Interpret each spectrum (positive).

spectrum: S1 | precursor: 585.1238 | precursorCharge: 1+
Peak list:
319.044 / 100 "C15H11O8+"; 105.033 / 33 "C7H5O+"; 320.047 / 17; 321.050 / 3; 267.084 / 3; 249.075 / 2
Annotation: Ion C28H25O14+, likely [M+H]+ of C28H24O14; structure open. Estimated probability 0.95. Retention time: 4.5 min.

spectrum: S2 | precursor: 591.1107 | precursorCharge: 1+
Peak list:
591.111 / 100 "C28H24NaO13+ (precursor)"; 303.049 / 50 "C15H11O7+"; 289.068 / 38; 377.017 / 35; 105.033 / 26 "C7H5O+"; 359.007 / 19; 395.027 / 17; 325.030 / 16; 340.997 / 14; 324.023 / 14;
304.050 / 9; 495.059 / 9; 378.021 / 6; 290.069 / 6; 455.061 / 5 "C22H15O11+ (C6H9NaO2 lost)"; 313.047 / 5; 477.050 / 4; 481.047 / 4
Annotation: Ion C28H24NaO13+, likely [M+Na]+ of C28H24O13; structure open. Estimated probability 0.95. Retention time: 4.7 min.
Ranked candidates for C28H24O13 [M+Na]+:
O=C(OCC1OC(Oc2c(-c3ccc(O)c(O)c3)oc3cc(O)cc(O)c3c2=O)C(O)C(O)C1O)c1ccccc1, p=48%
O=C(c1ccccc1)C(O)C1OC(Oc2c(-c3ccc(O)c(O)c3)oc3cc(O)cc(O)c3c2=O)C(O)C(O)C1O, p=4%
none of these, p=48%

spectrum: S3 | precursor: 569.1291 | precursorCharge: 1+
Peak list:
303.049 / 100 "C15H11O7+"; 105.033 / 27 "C7H5O+"; 304.053 / 16; 267.085 / 3; 305.055 / 2
Annotation: Composition C28H25O13+; not identified further. Likely class: Flavonoids. Estimated probability 1.00. Retention time: 4.7 min.

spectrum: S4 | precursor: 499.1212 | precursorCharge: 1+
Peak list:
377.083 / 100; 499.122 / 87 "C23H24NaO11+ (precursor)"; 105.034 / 33 "C7H5O+"; 179.069 / 27 "C10H11O3+"; 378.089 / 14; 323.090 / 12; 349.089 / 10; 355.102 / 9 "C16H19O9+ (C7H5NaO2 lost)"; 123.043 / 7 "C7H7O2+"; 197.010 / 6;
333.090 / 6 "C15H18NaO7+ (C8H6O4 lost)"; 141.017 / 5 "C6H5O4+"; 179.001 / 4; 357.064 / 4; 113.023 / 4; 324.091 / 4; 181.075 / 4; 289.066 / 3
Annotation: Ion C23H24NaO11+, likely [M+Na]+ of C23H24O11; structure open. Estimated probability 0.95. Retention time: 5.0 min.
Ranked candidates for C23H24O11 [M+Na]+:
O=C(OCC(COC1OC(C(=O)O)C(O)C(O)C1O)OC(=O)c1ccccc1)c1ccccc1 (in silico), p=9%
O=C(OCC(COC(=O)c1ccccc1)OC1OC(C(=O)O)C(O)C(O)C1O)c1ccccc1 (in silico), p=7%
none of these, p=84%

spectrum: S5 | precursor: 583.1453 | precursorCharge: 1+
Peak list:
317.065 / 100 "C16H13O7+"; 105.033 / 28 "C7H5O+"; 318.069 / 17; 319.069 / 3
Annotation: Ion C29H27O13+, likely [M+H]+ of C29H26O13; structure open. Estimated probability 0.98. Retention time: 4.9 min.
Ranked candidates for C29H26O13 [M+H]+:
COc1cc(-c2oc3cc(O)cc(O)c3c(=O)c2OC2OC(COC(=O)c3ccccc3)C(O)C(O)C2O)ccc1O (in silico), p=7%
COc1cc(O)c2c(=O)c(OC3OC(COC(=O)c4ccccc4)C(O)C(O)C3O)c(-c3ccc(O)c(O)c3)oc2c1 (in silico), p=6%
none of these, p=87%

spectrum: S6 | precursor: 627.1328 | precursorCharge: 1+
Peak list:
147.042 / 100 "C9H7O2+"; 319.044 / 58 "C15H11O8+"; 624.033 / 32; 148.047 / 8; 320.050 / 8; 309.095 / 6 "C15H17O7+"; 625.034 / 4; 303.049 / 3; 163.036 / 3; 119.048 / 3;
542.006 / 2
Annotation: Ion C30H27O15+, likely [M+H]+ of C30H26O15; structure open. Estimated probability 0.98. Retention time: 4.3 min.
Ranked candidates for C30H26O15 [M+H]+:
O=C(C=Cc1ccc(O)cc1)OCC1OC(Oc2cc3oc(-c4ccc(O)c(O)c4)c(O)c(=O)c3c(O)c2O)C(O)C(O)C1O, p=6%
O=C(C=Cc1ccc(O)cc1)OCC1OC(Oc2cc(-c3oc4cc(O)cc(O)c4c(=O)c3O)cc(O)c2O)C(O)C(O)C1O, p=4%
none of these, p=90%

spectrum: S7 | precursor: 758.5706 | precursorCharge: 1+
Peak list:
184.072 / 100 "C5H15NO4P+"; 758.574 / 11; 185.076 / 10; 575.501 / 4 "C37H67O4+ (C5H14NO4P lost)"; 86.096 / 4
Annotation: Ion C42H81NO8P+, likely [M+H]+ of C42H80NO8P; structure open. Estimated probability 0.94. Retention time: 8.9 min.

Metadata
Source given for the study: food metagenome
Acquired on: maXis
Run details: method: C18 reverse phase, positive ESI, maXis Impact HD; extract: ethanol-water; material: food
Study: GFOP - Food - Plate1-26;28
Tags: Food, Global FoodOmics, GFOP, Beverage
MassIVE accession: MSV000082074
